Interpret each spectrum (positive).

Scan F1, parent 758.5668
{"peaks": {"88.112": [8, "C5H14N+"], "184.072": [125, "C5H15NO4P+"], "413.264": [5, "C19H42O7P+"], "414.275": [7, "C22H41NO4P+"], "758.565": [999, "precursor"]}}
Result: Ion C42H81NO8P+, likely [M+H]+ of C42H80NO8P; structure open. Likely class: Glycerophospholipids. Retention 218 s.

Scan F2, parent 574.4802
{"peaks": {"149.023": [255, "C8H5O3+"], "205.085": [202, "C12H13O3+"], "277.215": [99, "C18H29O2+"], "279.158": [512, "C16H23O4+"], "279.231": [146, "C18H31O2+"], "521.434": [80, "C36H57O2+ loss of 2 H2O + NH3"], "539.442": [170, "C36H59O3+ loss of H2O + NH3"], "557.455": [941, "C36H61O4+ loss of NH3"], "574.478": [999, "precursor"]}}
Result: Ion formula probably C36H64NO4+. Retention 239 s.

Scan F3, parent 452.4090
{"peaks": {"174.148": [45, "C9H20NO2+"], "417.371": [999, "C28H49O2+ loss of H2O + NH3"], "435.380": [651, "C28H51O3+ loss of NH3"], "452.404": 103}}
Result: Ion formula probably C28H54NO3+. Retention 242 s.

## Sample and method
Organism: Homo sapiens
Sample: method: positive mode QTOF; material: serum; time: baseline; clinical group: fatty liver disease (NAFLD); treatment: subcutaneous leptin
Data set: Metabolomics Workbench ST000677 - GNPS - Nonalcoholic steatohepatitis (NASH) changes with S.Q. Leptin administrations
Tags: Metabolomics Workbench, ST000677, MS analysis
